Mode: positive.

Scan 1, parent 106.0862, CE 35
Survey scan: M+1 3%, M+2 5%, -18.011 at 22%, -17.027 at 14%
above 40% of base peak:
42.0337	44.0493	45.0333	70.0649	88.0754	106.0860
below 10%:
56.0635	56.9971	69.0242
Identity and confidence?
[M+H]+, C4H11NO2, OCCNCCO, Diethanolamine [level 2]. Class: Organic nitrogen compounds > Organonitrogen compounds. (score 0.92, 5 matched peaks). Retention time: 692 s.
Assigned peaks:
  42.0337 = C2H4N+ (loss of C2H8O2)
  44.0493 = C2H6N+ (loss of C2H6O2)
  45.0333 = C2H5O+ (loss of C2H7NO)
  70.0649 = C4H8N+ (loss of 2 H2O)
  88.0754 = C4H10NO+ (loss of H2O)
  106.0860 = C4H12NO2+ precursor

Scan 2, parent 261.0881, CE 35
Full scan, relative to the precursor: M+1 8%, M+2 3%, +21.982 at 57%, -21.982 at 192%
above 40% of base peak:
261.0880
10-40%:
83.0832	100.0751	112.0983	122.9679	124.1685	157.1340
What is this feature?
4-(2-Hydroxyethyl)-1-piperazineethanesulfonic acid, O=S(=O)(O)CCN1CCN(CCO)CC1; C8H18N2O4S, [M+Na]+. No standard was run. Class: Diazinanes. Another ion of the same compound would help confirm this. Estimated probability 0.91. Retention time: 693 s.
Assigned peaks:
  100.0751 = C5H10NO+ (loss of C3H8NNaO3S)
  157.1340 = C8H17N2O+ from *CCN1CCN(CCO)CC1
  261.0880 = C8H18N2NaO4S+ precursor

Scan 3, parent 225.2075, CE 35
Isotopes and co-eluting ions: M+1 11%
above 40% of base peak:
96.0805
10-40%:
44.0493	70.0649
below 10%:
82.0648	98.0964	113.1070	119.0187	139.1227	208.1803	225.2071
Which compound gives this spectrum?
Ion C12H25N4+, likely [M+H]+ of C12H24N4; structure open. Estimated probability 0.91. Retention time: 694 s.
Ranked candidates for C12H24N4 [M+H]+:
  19% CC1CC2NC(C)NC3NC(C)CC(N1)C23
  8% 5,12-dimethyl-1,4,8,11-tetrazacyclotetradeca-4,11-diene, CC1=NCCNCCC(C)=NCCNCC1
  7% CC1CC2NC(C)CC3NC(C)CC(N1)N32
  66% something else
Assigned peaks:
  44.0493 = C2H6N+ (loss of C10H19N3)
  70.0649 = C4H8N+ (loss of C8H17N3)
  82.0648 = C5H8N+ (loss of C7H17N3)
  96.0805 = C6H10N+ (loss of C6H15N3)
  113.1070 = C6H13N2+ (loss of C6H12N2)
  139.1227 = C8H15N2+ (loss of C4H10N2)
  208.1803 = C12H22N3+ (loss of NH3)
  225.2071 = C12H25N4+ precursor

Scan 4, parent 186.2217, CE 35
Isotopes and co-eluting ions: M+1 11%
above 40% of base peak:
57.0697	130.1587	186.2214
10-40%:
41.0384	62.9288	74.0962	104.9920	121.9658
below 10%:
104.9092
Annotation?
Composition C12H28N+; not identified further. Class: Organonitrogen compounds. Estimated probability 0.99. Retention time: 694 s.
Assigned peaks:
  41.0384 = C3H5+ (loss of C9H23N)
  57.0697 = C4H9+ (loss of C8H19N)
  74.0962 = C4H12N+ (loss of C8H16)
  130.1587 = C8H20N+ (loss of C4H8)
  186.2214 = C12H28N+ precursor

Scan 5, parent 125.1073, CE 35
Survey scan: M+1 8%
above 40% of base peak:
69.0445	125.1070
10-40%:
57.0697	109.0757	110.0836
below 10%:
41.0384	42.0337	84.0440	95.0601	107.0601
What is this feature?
Composition C7H13N2+; not identified further. Class: Azoles. Estimated probability 1.00. Retention time: 694 s.
Assigned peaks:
  41.0384 = C3H5+ (loss of C4H8N2)
  42.0337 = C2H4N+ (loss of C5H9N)
  57.0697 = C4H9+ (loss of C3H4N2)
  69.0445 = C3H5N2+ (loss of C4H8)
  95.0601 = C5H7N2+ (loss of C2H6)
  109.0757 = C6H9N2+ (loss of CH4)
  125.1070 = C7H13N2+ precursor

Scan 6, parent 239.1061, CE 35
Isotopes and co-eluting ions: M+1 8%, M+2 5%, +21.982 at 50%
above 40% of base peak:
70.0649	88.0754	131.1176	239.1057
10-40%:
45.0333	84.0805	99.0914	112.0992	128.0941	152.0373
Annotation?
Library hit: 4-(2-Hydroxyethyl)-1-piperazineethanesulfonic acid; C8H18N2O4S; [M+H]+; O=S(=O)(O)CCN1CCN(CCO)CC1. Compound class: Diazinanes. Retention time: 695 s.
Assigned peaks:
  45.0333 = C2H5O+ (loss of C6H14N2O3S)
  70.0649 = C4H8N+ (loss of C4H11NO4S)
  84.0805 = C5H10N+ (loss of C3H9NO4S)
  88.0754 = C4H10NO+ (loss of C4H9NO3S)
  99.0914 = C5H11N2+ (loss of C3H8O4S)
  131.1176 = C6H15N2O+ from *N1CCN(CCO)CC1
  152.0373 = C4H10NO3S+ (loss of C4H9NO)
  239.1057 = C8H19N2O4S+ precursor

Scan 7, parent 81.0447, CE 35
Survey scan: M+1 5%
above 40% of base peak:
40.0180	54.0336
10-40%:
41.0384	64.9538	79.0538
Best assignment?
Composition C4H5N2+; not identified further. Estimated probability 1.00. Retention time: 695 s.
Assigned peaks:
  40.0180 = C2H2N+ (loss of C2H3N)
  41.0384 = C3H5+ (loss of CN2)
  54.0336 = C3H4N+ (loss of HCN)

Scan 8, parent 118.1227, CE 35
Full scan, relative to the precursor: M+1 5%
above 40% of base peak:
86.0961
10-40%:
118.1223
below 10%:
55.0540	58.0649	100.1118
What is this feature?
Composition C6H16NO+; not identified further. Estimated probability 1.00. Retention time: 695 s.
Assigned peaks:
  55.0540 = C4H7+ (loss of C2H9NO)
  58.0649 = C3H8N+ (loss of C3H8O)
  86.0961 = C5H12N+ (loss of CH4O)
  118.1223 = C6H16NO+ precursor

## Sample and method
Organism or sample type: Homo sapiens
MS platform: Thermo Orbitrap Fusion Lumos Tribrid
Study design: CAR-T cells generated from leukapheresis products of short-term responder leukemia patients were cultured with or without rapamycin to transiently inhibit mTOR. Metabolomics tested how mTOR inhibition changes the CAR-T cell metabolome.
Material: CAR-T cells
Treatment: untreated control
Method: HILIC positive mode
Health: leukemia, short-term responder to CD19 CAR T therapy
This injection: outcome: Short term responders
Title: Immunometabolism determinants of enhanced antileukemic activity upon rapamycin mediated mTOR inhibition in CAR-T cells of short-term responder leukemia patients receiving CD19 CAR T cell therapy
